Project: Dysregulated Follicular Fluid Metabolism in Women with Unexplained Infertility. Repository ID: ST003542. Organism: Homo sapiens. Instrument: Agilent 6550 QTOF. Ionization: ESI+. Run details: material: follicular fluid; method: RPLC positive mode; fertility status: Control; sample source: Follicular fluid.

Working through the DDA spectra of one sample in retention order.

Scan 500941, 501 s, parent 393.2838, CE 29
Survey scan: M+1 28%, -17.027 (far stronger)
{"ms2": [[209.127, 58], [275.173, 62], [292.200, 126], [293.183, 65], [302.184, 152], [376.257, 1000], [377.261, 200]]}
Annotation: Likely formula C21H33N3O3 ([M+NH4]+, ion C21H37N4O3+). Class: Benzene and substituted derivatives.
Structure candidates for C21H33N3O3 [M+NH4]+, most likely first: CC(C)(C)C(=O)Nc1cc(NC(=O)C(C)(C)C)cc(NC(=O)C(C)(C)C)c1 (54%) | N-[3,5-bis(2-methylbutanoylamino)phenyl]-2-methylbutanamide, CCC(C)C(=O)Nc1cc(NC(=O)C(C)CC)cc(NC(=O)C(C)CC)c1 (5%) | other (41%)
Assigned peaks: 209.127: C11H17N2O2+ | 275.173: C16H23N2O2+ | 292.200: C16H26N3O2+ | 293.183: C16H25N2O3+ | 376.257: C21H34N3O3+

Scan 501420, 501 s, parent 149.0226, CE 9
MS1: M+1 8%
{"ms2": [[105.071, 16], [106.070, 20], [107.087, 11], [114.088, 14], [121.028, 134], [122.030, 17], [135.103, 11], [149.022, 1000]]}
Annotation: Composition C8H5O3+; not identified further. Possibly formed in the source.
Assigned peaks: 121.028: C7H5O2+ | 149.022: C8H5O3+ (precursor)

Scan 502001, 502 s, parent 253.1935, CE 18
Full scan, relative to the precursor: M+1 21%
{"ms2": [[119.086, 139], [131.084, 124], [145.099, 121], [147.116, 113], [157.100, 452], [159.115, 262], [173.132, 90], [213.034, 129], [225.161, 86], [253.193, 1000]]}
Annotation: Composition C19H25+; not identified further. This ion alone may not settle the call.
Assigned peaks: 131.084: C10H11+ | 145.099: C11H13+ | 147.116: C11H15+ | 157.100: C12H13+ | 159.115: C12H15+ | 173.132: C13H17+ | 253.193: C19H25+ (precursor)

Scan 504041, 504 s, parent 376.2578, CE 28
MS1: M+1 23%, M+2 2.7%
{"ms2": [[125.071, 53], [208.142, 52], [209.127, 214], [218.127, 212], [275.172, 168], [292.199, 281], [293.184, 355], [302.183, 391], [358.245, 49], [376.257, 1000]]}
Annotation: Composition C21H34N3O3+; not identified further. Class: Benzene and substituted derivatives.
Assigned peaks: 125.071: C6H9N2O+ | 208.142: C11H18N3O+ | 209.127: C11H17N2O2+ | 218.127: C12H16N3O+ | 275.172: C16H23N2O2+ | 292.199: C16H26N3O2+ | 293.184: C16H25N2O3+ | 302.183: C17H24N3O2+ | 358.245: C21H32N3O2+ | 376.257: C21H34N3O3+ (precursor)

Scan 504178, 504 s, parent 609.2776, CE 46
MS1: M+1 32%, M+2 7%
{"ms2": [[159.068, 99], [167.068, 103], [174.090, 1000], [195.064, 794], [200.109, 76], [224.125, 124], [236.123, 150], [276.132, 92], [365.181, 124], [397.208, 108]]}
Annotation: Tentative: Reserpine (C33H40N2O9, [M+H]+), COC(=O)C1C2CC3c4[nH]c5cc(OC)ccc5c4CCN3CC2CC(OC(=O)c2cc(OC)c(OC)c(OC)c2)C1OC, or a close isomer. (Yohimbine alkaloids).
Assigned peaks: 174.090: C11H12NO+ | 195.064: C10H11O4+

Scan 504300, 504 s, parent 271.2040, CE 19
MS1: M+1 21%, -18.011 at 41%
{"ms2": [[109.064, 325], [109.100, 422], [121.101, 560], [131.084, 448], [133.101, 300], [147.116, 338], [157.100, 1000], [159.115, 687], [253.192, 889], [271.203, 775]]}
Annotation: Composition C19H27O+; not identified further. Class: Steroids and steroid derivatives.
Assigned peaks: 109.064: C7H9O+ | 109.100: C8H13+ | 121.101: C9H13+ | 131.084: C10H11+ | 133.101: C10H13+ | 147.116: C11H15+ | 157.100: C12H13+ | 159.115: C12H15+ | 253.192: C19H25+ | 271.203: C19H27O+ (precursor)

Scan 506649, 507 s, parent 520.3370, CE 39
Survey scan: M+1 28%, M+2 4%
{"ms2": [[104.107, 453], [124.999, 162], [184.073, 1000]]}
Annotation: Fragments are those of a lysophosphatidylcholine. Mass fits LPC 18:2, C26H50NO7P, as [M+H]+.
Assigned peaks: 104.107: C5H14NO+ | 124.999: C2H6O4P+ | 184.073: C5H15NO4P+

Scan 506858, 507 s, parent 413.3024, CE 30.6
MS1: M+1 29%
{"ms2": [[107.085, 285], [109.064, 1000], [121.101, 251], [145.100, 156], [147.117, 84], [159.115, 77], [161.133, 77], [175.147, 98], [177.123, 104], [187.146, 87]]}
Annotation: Likely formula C27H40O3 ([M+H]+, ion C27H41O3+). Class: Steroids and steroid derivatives.
Structure candidates for C27H40O3 [M+H]+, most likely first: Testosterone cypionate, CC12CCC(=O)C=C1CCC1C2CCC2(C)C(OC(=O)CCC3CCCC3)CCC12 (27%) | spirost-4-en-3-one, CC1CCC2(OC1)OC1CC3C4CCC5=CC(=O)CCC5(C)C4CCC3(C)C1C2C (14%) | CC(CCCC(C)C1CCC2C3=CCC4=CC(=O)CCC4(C)C3CCC21C)C(=O)O (10%) | CC1CCC(C(C)C2CCC3C4CCC5=CC(=O)CCC5(C)C4CCC23C)OC1=O (7%) | other (42%)
Assigned peaks: 107.085: C8H11+ | 109.064: C7H9O+ | 121.101: C9H13+ | 145.100: C11H13+ | 147.117: C11H15+ | 159.115: C12H15+ | 175.147: C13H19+ | 187.146: C14H19+

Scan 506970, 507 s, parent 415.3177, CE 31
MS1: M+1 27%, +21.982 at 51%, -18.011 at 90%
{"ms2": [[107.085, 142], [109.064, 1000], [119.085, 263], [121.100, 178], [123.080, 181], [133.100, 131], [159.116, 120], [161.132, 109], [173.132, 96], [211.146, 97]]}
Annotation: Likely formula C27H42O3 ([M+H]+, ion C27H43O3+). Class: Steroids and steroid derivatives.
Assigned peaks: 107.085: C8H11+ | 109.064: C7H9O+ | 119.085: C9H11+ | 121.100: C9H13+ | 123.080: C8H11O+ | 133.100: C10H13+ | 159.116: C12H15+ | 161.132: C12H17+ | 173.132: C13H17+ | 211.146: C16H19+

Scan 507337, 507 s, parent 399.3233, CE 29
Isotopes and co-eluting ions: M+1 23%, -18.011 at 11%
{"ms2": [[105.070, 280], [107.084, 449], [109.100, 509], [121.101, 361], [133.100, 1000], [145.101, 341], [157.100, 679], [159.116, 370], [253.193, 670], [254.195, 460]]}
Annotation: Composition C27H43O2+; not identified further.
Assigned peaks: 105.070: C8H9+ | 107.084: C8H11+ | 109.100: C8H13+ | 121.101: C9H13+ | 133.100: C10H13+ | 157.100: C12H13+ | 159.116: C12H15+ | 253.193: C19H25+

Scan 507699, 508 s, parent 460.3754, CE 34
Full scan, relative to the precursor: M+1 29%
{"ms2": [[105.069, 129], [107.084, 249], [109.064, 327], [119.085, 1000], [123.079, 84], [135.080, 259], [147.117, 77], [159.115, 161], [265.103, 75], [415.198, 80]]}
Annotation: Best ion formula, uncertain: C29H50NO3+.
Assigned peaks: 105.069: C8H9+ | 107.084: C8H11+ | 109.064: C7H9O+ | 119.085: C9H11+ | 123.079: C8H11O+ | 135.080: C9H11O+ | 159.115: C12H15+

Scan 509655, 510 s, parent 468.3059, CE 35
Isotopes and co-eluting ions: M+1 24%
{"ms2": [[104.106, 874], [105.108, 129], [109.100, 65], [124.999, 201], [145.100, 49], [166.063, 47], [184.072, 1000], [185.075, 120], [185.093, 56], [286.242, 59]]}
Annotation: Level 3: LPC 14:0 | C22H46NO7P | [M+H]+. Branching and the place of the chain on the backbone are not determined.
Assigned peaks: 104.106: C5H14NO+ | 109.100: C8H13+ | 124.999: C2H6O4P+ | 145.100: C11H13+ | 166.063: C12H8N+ | 184.072: C5H15NO4P+ | 185.093: C6H18O4P+

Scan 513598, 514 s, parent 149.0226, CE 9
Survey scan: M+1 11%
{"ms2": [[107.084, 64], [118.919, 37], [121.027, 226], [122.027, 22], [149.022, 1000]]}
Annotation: Composition C8H5O3+; not identified further.
Assigned peaks: 121.027: C7H5O2+ | 149.022: C8H5O3+ (precursor)

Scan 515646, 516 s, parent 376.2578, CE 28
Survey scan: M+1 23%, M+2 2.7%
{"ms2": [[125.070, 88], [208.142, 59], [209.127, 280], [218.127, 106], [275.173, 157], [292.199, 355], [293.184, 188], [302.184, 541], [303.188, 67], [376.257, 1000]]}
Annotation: Composition C21H34N3O3+; not identified further. Class: Benzene and substituted derivatives.
Assigned peaks: 125.070: C6H9N2O+ | 208.142: C11H18N3O+ | 209.127: C11H17N2O2+ | 218.127: C12H16N3O+ | 275.173: C16H23N2O2+ | 292.199: C16H26N3O2+ | 293.184: C16H25N2O3+ | 302.184: C17H24N3O2+ | 376.257: C21H34N3O3+ (precursor)

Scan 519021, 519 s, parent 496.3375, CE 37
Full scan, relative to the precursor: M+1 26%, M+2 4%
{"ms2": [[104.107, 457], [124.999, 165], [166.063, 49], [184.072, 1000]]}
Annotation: Lipid: LPC 16:0 (C24H50NO7P, [M+H]+).
Assigned peaks: 104.107: C5H14NO+ | 124.999: C2H6O4P+ | 184.072: C5H15NO4P+

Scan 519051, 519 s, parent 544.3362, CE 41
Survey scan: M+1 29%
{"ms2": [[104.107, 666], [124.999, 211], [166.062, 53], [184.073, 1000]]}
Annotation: lysophosphatidylcholine; LPC 20:4; C28H50NO7P; [M+H]+.
Assigned peaks: 104.107: C5H14NO+ | 124.999: C2H6O4P+ | 166.062: C5H13NO3P+ | 184.073: C5H15NO4P+

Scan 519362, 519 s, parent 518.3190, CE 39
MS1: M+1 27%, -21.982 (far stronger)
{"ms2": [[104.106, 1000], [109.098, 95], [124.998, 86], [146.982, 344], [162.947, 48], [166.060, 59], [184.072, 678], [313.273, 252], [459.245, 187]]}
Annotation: Lipid LPC 16:0 (C24H50NO7P, [M+Na]+); chains and positions are not fixed.
Assigned peaks: 104.106: C5H14NO+ | 313.273: C19H37O3+ | 459.245: C21H41NaO7P+

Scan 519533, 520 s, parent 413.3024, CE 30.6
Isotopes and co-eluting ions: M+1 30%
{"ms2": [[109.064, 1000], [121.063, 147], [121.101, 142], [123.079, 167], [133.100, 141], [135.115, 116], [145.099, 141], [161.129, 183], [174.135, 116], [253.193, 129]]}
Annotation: Composition C27H41O3+; not identified further. Class: Steroids and steroid derivatives.
Structure candidates for C27H40O3 [M+H]+, most likely first: Testosterone cypionate, CC12CCC(=O)C=C1CCC1C2CCC2(C)C(OC(=O)CCC3CCCC3)CCC12 (10%) | CC(C(=O)OC1CCC2C3CCC4=CC(=O)CCC4(C)C3CCC12C)C1CCCC1 (4%) | other (86%)
Assigned peaks: 109.064: C7H9O+ | 121.101: C9H13+ | 133.100: C10H13+ | 135.115: C10H15+ | 145.099: C11H13+ | 253.193: C19H25+

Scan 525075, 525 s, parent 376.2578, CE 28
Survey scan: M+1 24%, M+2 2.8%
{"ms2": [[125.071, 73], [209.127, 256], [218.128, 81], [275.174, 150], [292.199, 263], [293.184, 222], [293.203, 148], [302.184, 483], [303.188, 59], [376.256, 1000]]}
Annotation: Likely formula C21H33N3O3 ([M+H]+, ion C21H34N3O3+). Class: Benzene and substituted derivatives.
Structure candidates for C21H33N3O3 [M+H]+, most likely first: CC(C)(C)C(=O)Nc1cc(NC(=O)C(C)(C)C)cc(NC(=O)C(C)(C)C)c1 (63%) | other (37%)
Assigned peaks: 125.071: C6H9N2O+ | 209.127: C11H17N2O2+ | 218.128: C12H16N3O+ | 275.174: C16H23N2O2+ | 292.199: C16H26N3O2+ | 293.184: C16H25N2O3+ | 302.184: C17H24N3O2+ | 376.256: C21H34N3O3+ (precursor)

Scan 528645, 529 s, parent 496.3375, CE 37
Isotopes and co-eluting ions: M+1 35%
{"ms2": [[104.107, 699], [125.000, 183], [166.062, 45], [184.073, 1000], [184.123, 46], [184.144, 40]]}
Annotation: Fragments are those of a lysophosphatidylcholine. Mass fits LPC 16:0, C24H50NO7P, as [M+H]+.
Assigned peaks: 104.107: C5H14NO+ | 125.000: C2H6O4P+ | 166.062: C5H13NO3P+ | 184.073: C5H15NO4P+

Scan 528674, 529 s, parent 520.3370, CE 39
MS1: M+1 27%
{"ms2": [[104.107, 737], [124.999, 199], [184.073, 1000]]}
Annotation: Fragments are those of a lysophosphatidylcholine. Mass fits LPC 18:2, C26H50NO7P, as [M+H]+. The chain is known only by its carbons and double bonds.
Assigned peaks: 104.107: C5H14NO+ | 124.999: C2H6O4P+ | 184.073: C5H15NO4P+

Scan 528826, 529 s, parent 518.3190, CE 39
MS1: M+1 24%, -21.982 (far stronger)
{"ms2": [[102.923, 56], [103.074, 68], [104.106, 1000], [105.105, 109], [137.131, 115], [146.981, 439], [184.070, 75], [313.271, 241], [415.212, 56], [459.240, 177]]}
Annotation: Lipid LPC 16:0 (C24H50NO7P, [M+Na]+); chains and positions are not fixed.
Assigned peaks: 103.074: C5H11O2+ | 104.106: C5H14NO+ | 137.131: C10H17+ | 146.981: C2H5NaO4P+ | 313.271: C19H37O3+

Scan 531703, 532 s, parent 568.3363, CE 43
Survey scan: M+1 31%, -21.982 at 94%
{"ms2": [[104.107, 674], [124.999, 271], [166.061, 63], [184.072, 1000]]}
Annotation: Level 3: LPC 22:6 | C30H50NO7P | [M+H]+. Double-bond position and branching are not determined.
Assigned peaks: 104.107: C5H14NO+ | 124.999: C2H6O4P+ | 166.061: C5H13NO3P+ | 184.072: C5H15NO4P+

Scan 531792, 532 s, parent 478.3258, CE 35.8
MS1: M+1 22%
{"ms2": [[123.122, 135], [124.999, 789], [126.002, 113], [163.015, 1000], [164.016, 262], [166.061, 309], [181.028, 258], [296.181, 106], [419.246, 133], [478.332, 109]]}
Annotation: Composition C24H49NO6P+; not identified further.
Assigned peaks: 124.999: C2H6O4P+ | 163.015: C5H8O4P+ | 166.061: C5H13NO3P+

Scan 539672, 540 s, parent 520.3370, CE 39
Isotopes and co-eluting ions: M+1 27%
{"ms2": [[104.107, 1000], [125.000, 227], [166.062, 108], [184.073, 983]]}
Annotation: Level 3: LPC 18:2 | C26H50NO7P | [M+H]+.
Assigned peaks: 104.107: C5H14NO+ | 125.000: C2H6O4P+ | 166.062: C5H13NO3P+ | 184.073: C5H15NO4P+

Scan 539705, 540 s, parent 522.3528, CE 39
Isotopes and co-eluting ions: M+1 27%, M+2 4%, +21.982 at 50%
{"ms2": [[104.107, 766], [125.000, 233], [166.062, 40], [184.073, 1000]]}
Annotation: Level 3: LPC 18:1 | C26H52NO7P | [M+H]+.
Assigned peaks: 104.107: C5H14NO+ | 125.000: C2H6O4P+ | 166.062: C5H13NO3P+ | 184.073: C5H15NO4P+

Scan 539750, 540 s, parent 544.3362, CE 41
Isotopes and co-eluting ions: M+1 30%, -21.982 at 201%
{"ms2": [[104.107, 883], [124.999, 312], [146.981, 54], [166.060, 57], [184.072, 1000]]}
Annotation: Composition C26H52NNaO7P+; not identified further. This ion alone may not settle the call.
Assigned peaks: 104.107: C5H14NO+ | 146.981: C2H5NaO4P+

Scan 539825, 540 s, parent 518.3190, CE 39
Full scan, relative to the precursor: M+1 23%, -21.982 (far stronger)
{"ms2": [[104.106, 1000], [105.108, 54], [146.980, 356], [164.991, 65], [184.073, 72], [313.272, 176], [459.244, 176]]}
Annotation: [M+Na]+ of C24H50NO7P. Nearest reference: LPC 16:0; the fit is partial. (lysophosphatidylcholine).
Assigned peaks: 104.106: C5H14NO+ | 146.980: C2H5NaO4P+ | 313.272: C19H37O3+

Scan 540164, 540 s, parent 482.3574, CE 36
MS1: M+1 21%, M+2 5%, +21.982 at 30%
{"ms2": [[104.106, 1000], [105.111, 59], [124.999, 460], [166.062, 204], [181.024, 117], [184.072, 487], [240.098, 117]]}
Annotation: LPC O-16:0, C24H52NO6P, [M+H]+ (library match).
Assigned peaks: 104.106: C5H14NO+ | 124.999: C2H6O4P+ | 181.024: C5H10O5P+ | 184.072: C5H15NO4P+ | 240.098: C8H19NO5P+

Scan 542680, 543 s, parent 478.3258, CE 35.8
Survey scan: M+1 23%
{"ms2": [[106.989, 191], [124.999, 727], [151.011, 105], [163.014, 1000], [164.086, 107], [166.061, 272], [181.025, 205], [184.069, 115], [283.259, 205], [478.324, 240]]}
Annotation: Composition C24H49NO6P+; not identified further. Class: Glycerophospholipids.
Assigned peaks: 106.989: C2H4O3P+ | 124.999: C2H6O4P+ | 163.014: C5H8O4P+ | 166.061: C9H10O3+• | 181.025: C5H10O5P+ | 478.324: C24H49NO6P+ (precursor)
